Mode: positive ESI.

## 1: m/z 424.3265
major (10-100%) at m/z 99.081 [C6H11O+] / 157.122 [C9H17O2+] / 175.132 [C9H19O3+] / 215.164 [C12H23O3+] / 407.300 [C21H43O7+ loss of NH3] / 408.303 / 424.326 [precursor].
minor (0-10%) at m/z 115.074 [C6H11O2+] / 117.090 [C6H13O2+] / 158.126.
ID: Likely formula C21H42O7 ([M+NH4]+, ion C21H46NO7+). Likely class: Organooxygen compounds. Confidence 0.93. Observed at 5.2 min.
Structure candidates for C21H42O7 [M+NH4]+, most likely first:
  C=CCOCC(C)OCC(C)OCC(C)OCC(C)OCC(C)OCC(C)O, p=0.48
  1,5,9,13,17,21,25-heptaoxacyclooctacosane, C1COCCCOCCCOCCCOCCCOCCCOCCCOC1, p=0.03
  none of these, p=0.49

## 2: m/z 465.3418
major (10-100%) at m/z 99.080 [C6H11O+] / 115.076 [C6H11O2+] / 117.092 [C6H13O2+] / 157.122 [C9H17O2+] / 158.128 / 175.134 [C9H19O3+] / 215.164 [C12H23O3+] / 463.269 / 465.340 [precursor].
minor (0-10%) at m/z 101.094.
ID: Ion formula C24H49O8+; adduct and structure open. Confidence 0.98. Observed at 5.5 min.

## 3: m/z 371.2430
major (10-100%) at m/z 149.062 / 255.232 [C16H31O2+] / 353.235 [C20H33O5+ loss of H2O] / 371.240 [precursor].
minor (0-10%) at m/z 93.067 / 111.078 / 125.095 [C8H13O+] / 127.113 / 268.261 / 369.262.
ID: Ion formula C20H35O6+; adduct and structure open. This ion alone may not settle the call. Confidence 0.95. Observed at 5.7 min.

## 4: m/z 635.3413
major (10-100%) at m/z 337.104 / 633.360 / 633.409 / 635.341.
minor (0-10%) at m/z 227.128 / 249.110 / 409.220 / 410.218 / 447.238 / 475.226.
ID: No confident match or formula. Observed at 5.8 min.

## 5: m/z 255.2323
major (10-100%) at m/z 97.064 [C6H9O+] / 109.102 [C8H13+] / 135.117 [C10H15+] / 143.105 [C8H15O2+] / 163.078 / 163.149 / 199.169 [C12H23O2+ loss of C4H8] / 219.211 [C16H27+ loss of 2 H2O] / 237.221 [C16H29O+ loss of H2O] / 238.226.
ID: Ion formula C16H31O2+; adduct and structure open. Confidence 0.99. Observed at 5.9 min.
Structure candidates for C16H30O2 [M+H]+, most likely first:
  5-Dodecyldihydro-2(3H)-furanone, CCCCCCCCCCCCC1CCC(=O)O1, p=0.06
  none of these, p=0.94

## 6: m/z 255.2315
major (10-100%) at m/z 109.101 [C8H13+] / 111.081 [C7H11O+] / 111.117 [C8H15+] / 163.074 / 171.134 / 219.211 [C16H27+ loss of 2 H2O] / 236.211 / 237.183 / 237.219 [C16H29O+ loss of H2O] / 255.233 [precursor].
ID: Ion formula C16H31O2+; adduct and structure open. Confidence 0.98. Observed at 6.0 min.
Structure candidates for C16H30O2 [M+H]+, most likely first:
  5-hexadecanolide, CCCCCCCCCCCC1CCCC(=O)O1, p=0.12
  7-decyloxepan-2-one, CCCCCCCCCCC1CCCCC(=O)O1, p=0.08
  none of these, p=0.80

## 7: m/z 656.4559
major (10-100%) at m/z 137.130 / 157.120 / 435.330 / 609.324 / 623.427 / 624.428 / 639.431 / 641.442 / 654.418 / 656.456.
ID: Not annotated. Observed at 6.2 min.

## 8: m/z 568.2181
major (10-100%) at m/z 105.034 [C7H5O+] / 149.059 [C9H9O2+] / 193.087 [C11H13O3+] / 341.103 [C19H17O6+].
minor (0-10%) at m/z 150.063 / 365.136 [C22H21O5+] / 565.306 / 565.377 / 566.343 / 568.218 [precursor].
ID: Likely formula C30H30O10 ([M+NH4]+, ion C30H34NO10+). Confidence 0.90. Observed at 6.3 min.
Structure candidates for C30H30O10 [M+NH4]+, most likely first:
  O=C(OCCOCCOC(=O)c1ccccc1C(=O)OCCOCCOC(=O)c1ccccc1)c1ccccc1 (in silico), p=0.15
  O=C(OCCOCCOC(=O)c1ccc(C(=O)OCCOCCOC(=O)c2ccccc2)cc1)c1ccccc1 (in silico), p=0.06
  none of these, p=0.79

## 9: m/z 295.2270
major (10-100%) at m/z 105.069 [C8H9+] / 161.134 [C12H17+] / 179.144 [C12H19O+] / 277.217 [C18H29O2+ loss of H2O] / 278.216 / 295.228 [precursor].
minor (0-10%) at m/z 91.054 [C7H7+] / 99.086 / 167.105 / 259.203.
ID: Ion formula C18H31O3+; adduct and structure open. Confidence 1.00. Observed at 6.3 min.

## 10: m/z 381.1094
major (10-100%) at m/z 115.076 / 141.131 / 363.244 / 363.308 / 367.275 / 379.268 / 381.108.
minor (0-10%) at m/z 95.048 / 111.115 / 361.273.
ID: No confident match or formula. Observed at 6.4 min.

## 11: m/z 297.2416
major (10-100%) at m/z 109.102 [C8H13+] / 169.123 [C10H17O2+] / 261.222 [C18H29O+ loss of 2 H2O] / 279.232 [C18H31O2+ loss of H2O] / 280.237.
minor (0-10%) at m/z 81.068 / 95.085 [C7H11+] / 137.132 [C10H17+] / 278.220 / 297.244 [precursor].
ID: Ion formula C18H33O3+; adduct and structure open. Confidence 1.00. Observed at 6.6 min.

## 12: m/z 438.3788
major (10-100%) at m/z 133.085 / 239.148 [C10H23O6+] / 421.353 [C23H49O6+ loss of NH3] / 422.357 / 438.379 [precursor].
minor (0-10%) at m/z 89.061 / 177.114 / 180.989 / 423.250 / 423.358.
ID: Likely formula C23H48O6 ([M+NH4]+, ion C23H52NO6+). Likely class: Organooxygen compounds. Confidence 0.96. Observed at 7.0 min.
Structure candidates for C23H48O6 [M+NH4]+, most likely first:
  2-[2-[2-[2-(2-tridecoxyethoxy)ethoxy]ethoxy]ethoxy]ethanol, CCCCCCCCCCCCCOCCOCCOCCOCCOCCO, p=0.37
  CCCCCCCCCCC(C)COCCOCCOCCOCCOCCO (in silico), p=0.03
  none of these, p=0.60

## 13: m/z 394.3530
major (10-100%) at m/z 133.085 / 195.122 [C8H19O5+] / 377.327 [C21H45O5+ loss of NH3] / 378.330.
minor (0-10%) at m/z 151.096 / 177.111 / 183.212 / 196.126 / 394.357.
ID: Likely formula C21H44O5 ([M+NH4]+, ion C21H48NO5+). Confidence 0.99. Observed at 7.0 min.
Structure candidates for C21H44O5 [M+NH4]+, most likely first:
  2-[2-[2-(2-tridecoxyethoxy)ethoxy]ethoxy]ethanol, CCCCCCCCCCCCCOCCOCCOCCOCCO, p=0.24
  2-[2-[2-[2-(11-methyldodecoxy)ethoxy]ethoxy]ethoxy]ethanol, CC(C)CCCCCCCCCCOCCOCCOCCOCCO, p=0.10
  CCCCCCCCCC(C)CCOCCOCCOCCOCCO (in silico), p=0.03
  none of these, p=0.63

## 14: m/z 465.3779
major (10-100%) at m/z 89.059 / 133.086 / 177.114 / 255.231 [C16H31O2+] / 271.263 [C17H35O2+] / 283.173 [C12H27O7+] / 284.180 / 355.248 / 463.311 / 465.378 [precursor].
ID: Likely formula C25H52O7 ([M+H]+, ion C25H53O7+). Confidence 0.92. Observed at 7.2 min.
Structure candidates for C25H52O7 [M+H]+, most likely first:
  CCCCCCCCCCCCCOCCOCCOCCOCCOCCOCCO, p=0.26
  CC(C)CCCCCCCCCCOCCOCCOCCOCCOCCOCCO, p=0.04
  none of these, p=0.70

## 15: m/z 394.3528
major (10-100%) at m/z 195.122 [C8H19O5+] / 377.326 [C21H45O5+ loss of NH3] / 378.330.
minor (0-10%) at m/z 89.059 / 133.087 / 177.112 / 379.331.
ID: Likely formula C21H44O5 ([M+NH4]+, ion C21H48NO5+). Confidence 0.91. Observed at 7.2 min.
Structure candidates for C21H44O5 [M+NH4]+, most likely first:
  2-[2-[2-(2-tridecoxyethoxy)ethoxy]ethoxy]ethanol, CCCCCCCCCCCCCOCCOCCOCCOCCO, p=0.25
  2-[2-[2-[2-(11-methyldodecoxy)ethoxy]ethoxy]ethoxy]ethanol, CC(C)CCCCCCCCCCOCCOCCOCCOCCO, p=0.03
  none of these, p=0.72

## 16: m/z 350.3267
major (10-100%) at m/z 133.086 / 151.096 [C6H15O4+] / 333.300 [C19H41O4+ loss of NH3] / 334.304.
minor (0-10%) at m/z 89.059 / 152.100.
ID: Likely formula C19H40O4 ([M+NH4]+, ion C19H44NO4+). Likely class: Organooxygen compounds. Confidence 0.99. Observed at 7.3 min.
Structure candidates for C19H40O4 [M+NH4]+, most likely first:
  2-[2-(2-tridecoxyethoxy)ethoxy]ethanol, CCCCCCCCCCCCCOCCOCCOCCO, p=0.50
  2-[2-[2-(11-methyldodecoxy)ethoxy]ethoxy]ethanol, CC(C)CCCCCCCCCCOCCOCCOCCO, p=0.08
  none of these, p=0.42

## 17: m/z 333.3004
major (10-100%) at m/z 89.059 / 133.086 / 149.058 / 151.096 [C6H15O4+] / 331.209 / 333.298 [precursor].
minor (0-10%) at m/z 85.100 / 134.086 / 331.296.
ID: Ion formula C19H41O4+; adduct and structure open. Confidence 1.00. Observed at 7.3 min.

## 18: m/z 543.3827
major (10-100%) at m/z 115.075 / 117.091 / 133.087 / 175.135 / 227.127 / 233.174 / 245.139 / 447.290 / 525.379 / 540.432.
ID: No confident match or formula. Observed at 7.3 min.

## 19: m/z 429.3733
major (10-100%) at m/z 429.374 [precursor].
minor (0-10%) at m/z 109.099 / 147.118 [C11H15+] / 175.110 [C12H15O+] / 177.130 / 271.202 / 393.354 [C29H45+ loss of 2 H2O] / 411.359 [C29H47O+ loss of H2O] / 412.363 / 427.365.
ID: Ion formula C29H49O2+; adduct and structure open. Confidence 0.98. Observed at 9.0 min.

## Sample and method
Source given for the study: Homo sapiens
Mass spectrometer: maXis
Preparation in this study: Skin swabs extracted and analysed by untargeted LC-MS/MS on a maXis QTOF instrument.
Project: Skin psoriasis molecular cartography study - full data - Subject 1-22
